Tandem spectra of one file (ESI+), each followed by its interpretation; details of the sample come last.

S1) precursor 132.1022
mz 86.0968; int 337; ann C5H12N+ | mz 97.0641; int 53; ann C6H9O+ | mz 113.0592; int 71 | mz 132.1008; int 999; ann C6H14NO2+ precursor
Interpretation: Likely formula C6H13NO2 ([M+H]+, ion C6H14NO2+). Eluted at 3.7 min.
Structure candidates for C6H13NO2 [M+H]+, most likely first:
0.26 Isoleucine, CCC(C)C(N)C(=O)O
0.05 Leucine, CC(C)CC(N)C(=O)O
0.69 none of these

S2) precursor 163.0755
mz 91.0518; int 122 | mz 102.9698; int 105 | mz 105.0334; int 709; ann C7H5O+ | mz 131.0440; int 79 | mz 135.0888; int 90 | mz 139.0216; int 63 | mz 144.0181; int 65 | mz 163.0755; int 999; ann C10H11O2+ precursor
Interpretation: Likely formula C10H10O2 ([M+H]+, ion C10H11O2+). Eluted at 4.6 min.
Structure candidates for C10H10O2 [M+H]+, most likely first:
0.39 Benzoylacetone, CC(=O)CC(=O)c1ccccc1
0.15 3-methyl-2,4-benzodioxepine, CC1OC=c2ccccc2=CO1
0.15 [6-(2-methoxyethenyl)cyclohexa-2,4-dien-1-ylidene]methanone, COC=CC1C=CC=CC1=C=O
0.31 none of these

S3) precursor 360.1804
mz 89.9192; int 49 | mz 95.0865; int 56; ann C7H11+ | mz 99.0799; int 58; ann C6H11O+ | mz 105.0329; int 175; ann C7H5O+ | mz 109.0666; int 43 | mz 111.0810; int 58; ann C7H11O+ | mz 123.0418; int 59 | mz 128.9318; int 58 | mz 133.1092; int 60 | mz 135.0773; int 43 | mz 149.0926; int 42 | mz 163.0757; int 999; ann C10H11O2+ | mz 164.0785; int 100 | mz 164.0984; int 56 | mz 175.0993; int 58 | mz 183.1035; int 42 | mz 185.1265; int 48 | mz 209.1486; int 56 | mz 215.1213; int 45 | mz 227.0733; int 49 | mz 235.2122; int 43 | mz 238.1290; int 42 | mz 250.1512; int 45 | mz 261.1893; int 52 | mz 277.1813; int 49; ann C17H25O3+ | mz 291.1636; int 49 | mz 308.1293; int 44; ann C19H18NO3+ | mz 325.1774; int 51 | mz 327.2190; int 50 | mz 333.2055; int 62 | mz 341.6512; int 51 | mz 342.2503; int 49 | mz 343.1983; int 62 | mz 344.2243; int 47 | mz 345.2208; int 56 | mz 358.1331; int 46
Interpretation: Ion formula C20H26NO5+; adduct and structure open. Eluted at 5.1 min.

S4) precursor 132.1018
mz 86.0970; int 774; ann C5H12N+ | mz 87.0992; int 143 | mz 115.0528; int 106 | mz 132.1013; int 999; ann C6H14NO2+ precursor
Interpretation: Likely formula C6H13NO2 ([M+H]+, ion C6H14NO2+). Eluted at 5.6 min.
Structure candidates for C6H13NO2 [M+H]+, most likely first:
0.26 Isoleucine, CCC(C)C(N)C(=O)O
0.04 Leucine, CC(C)CC(N)C(=O)O
0.70 none of these

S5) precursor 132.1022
mz 79.0163; int 109 | mz 82.0128; int 87 | mz 86.0966; int 361; ann C5H12N+ | mz 86.9935; int 31 | mz 87.0998; int 82 | mz 132.1015; int 999; ann C6H14NO2+ precursor
Interpretation: Likely formula C6H13NO2 ([M+H]+, ion C6H14NO2+). Eluted at 5.6 min.
Structure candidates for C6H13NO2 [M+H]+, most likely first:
0.26 Leucine, CC(C)CC(N)C(=O)O
0.04 Isoleucine, CCC(C)C(N)C(=O)O
0.70 none of these

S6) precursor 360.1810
mz 81.0668; int 46 | mz 105.0334; int 213; ann C7H5O+ | mz 106.0343; int 46 | mz 110.0634; int 47 | mz 117.0745; int 70 | mz 119.0877; int 49 | mz 121.1005; int 70; ann C9H13+ | mz 123.1214; int 68 | mz 149.0594; int 95; ann C9H9O2+ | mz 153.1227; int 51 | mz 157.1261; int 48 | mz 158.9979; int 47 | mz 159.1082; int 47 | mz 162.0782; int 47 | mz 163.0753; int 999; ann C10H11O2+ | mz 163.8392; int 50 | mz 164.0777; int 128 | mz 164.1039; int 53 | mz 187.0221; int 50 | mz 195.1369; int 48; ann C12H19O2+ | mz 203.1215; int 59 | mz 221.1163; int 84; ann C13H17O3+ | mz 223.2111; int 48 | mz 243.2486; int 49 | mz 244.1143; int 47 | mz 245.1247; int 50 | mz 245.2212; int 47 | mz 249.2469; int 50 | mz 277.1255; int 55 | mz 277.8937; int 64 | mz 296.1339; int 56 | mz 331.1921; int 58 | mz 341.2697; int 47 | mz 343.1413; int 48 | mz 358.1449; int 50 | mz 358.2299; int 55
Interpretation: Ion formula C20H26NO5+; adduct and structure open. Eluted at 5.9 min.

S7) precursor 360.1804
mz 105.0332; int 277; ann C7H5O+ | mz 106.0465; int 52 | mz 163.0758; int 999; ann C10H11O2+ | mz 164.0782; int 158 | mz 165.0758; int 41; ann C6H13O5+ | mz 253.2229; int 41 | mz 264.1953; int 43 | mz 343.1516; int 54
Interpretation: Ion formula C20H26NO5+; adduct and structure open. Eluted at 7.3 min.

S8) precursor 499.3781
mz 99.0875; int 120 | mz 105.0805; int 96 | mz 123.0793; int 99 | mz 153.1373; int 109 | mz 153.8934; int 95 | mz 159.1155; int 130 | mz 161.1362; int 210 | mz 163.1474; int 198; ann C12H19+ | mz 169.0940; int 106 | mz 173.1373; int 91 | mz 175.1491; int 390; ann C13H19+ | mz 187.1492; int 152; ann C14H19+ | mz 189.1646; int 745; ann C14H21+ | mz 191.1783; int 757; ann C14H23+ | mz 192.1821; int 125 | mz 201.1631; int 269; ann C15H21+ | mz 203.1797; int 126; ann C15H23+ | mz 204.1850; int 101 | mz 205.0807; int 92 | mz 210.1474; int 106 | mz 241.2136; int 98 | mz 249.1834; int 383; ann C16H25O2+ | mz 250.1931; int 92; ann C16H26O2+• | mz 255.2174; int 123 | mz 379.3364; int 152; ann C28H43+ | mz 384.7511; int 106 | mz 439.3531; int 354 | mz 440.3542; int 261 | mz 441.3699; int 122; ann C30H49O2+ | mz 455.3868; int 115; ann C31H51O2+ | mz 479.3759; int 112 | mz 485.3573; int 155 | mz 496.3494; int 142 | mz 497.2701; int 92 | mz 497.3794; int 271 | mz 499.3746; int 999; ann C32H51O4+ precursor
Interpretation: Ion formula C32H51O4+; adduct and structure open. Eluted at 7.6 min.

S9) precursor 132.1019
mz 86.0098; int 122 | mz 86.0958; int 630; ann C5H12N+ | mz 111.0246; int 105 | mz 132.1010; int 999; ann C6H14NO2+ precursor
Interpretation: Likely formula C6H13NO2 ([M+H]+, ion C6H14NO2+). Eluted at 8.6 min.
Structure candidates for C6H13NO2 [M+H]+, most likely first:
0.26 Isoleucine, CCC(C)C(N)C(=O)O
0.05 Leucine, CC(C)CC(N)C(=O)O
0.69 none of these

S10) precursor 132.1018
mz 86.0963; int 618; ann C5H12N+ | mz 87.0974; int 93 | mz 87.9175; int 74 | mz 104.9543; int 71 | mz 109.0854; int 30 | mz 132.1025; int 999; ann C6H14NO2+ precursor
Interpretation: Likely formula C6H13NO2 ([M+H]+, ion C6H14NO2+). Eluted at 9.1 min.
Structure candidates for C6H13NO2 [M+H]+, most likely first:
0.25 Leucine, CC(C)CC(N)C(=O)O
0.03 Isoleucine, CCC(C)C(N)C(=O)O
0.72 none of these

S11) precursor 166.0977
mz 110.0697; int 90 | mz 113.0257; int 44 | mz 114.1294; int 59 | mz 120.0768; int 61 | mz 124.0862; int 902; ann C6H10N3+ | mz 125.0771; int 148 | mz 139.1203; int 62 | mz 148.0845; int 173 | mz 151.0953; int 87 | mz 154.9880; int 81 | mz 166.0983; int 999; ann C8H12N3O+ precursor
Interpretation: Likely formula C8H11N3O ([M+H]+, ion C8H12N3O+). Eluted at 9.7 min.
Structure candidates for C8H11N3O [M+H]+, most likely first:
0.27 N-(4,6-dimethylpyrimidin-2-yl)acetamide, CC(=O)Nc1nc(C)cc(C)n1
0.05 N-(2,4-diaminophenyl)acetamide, CC(=O)Nc1ccc(N)cc1N
0.68 none of these

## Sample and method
Source: Homo sapiens
Mass spectrometer: maXis
Preparation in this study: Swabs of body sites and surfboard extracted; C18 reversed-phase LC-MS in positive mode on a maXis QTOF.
Study design: Skin and surface swab metabolomics of surfers sampled, covering body sites and the surfboard. The design compares body site and surfboard across volunteers.
Material: skin swab: Nose
Method: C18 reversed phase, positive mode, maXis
Study: Surferbiome Ireland
MassIVE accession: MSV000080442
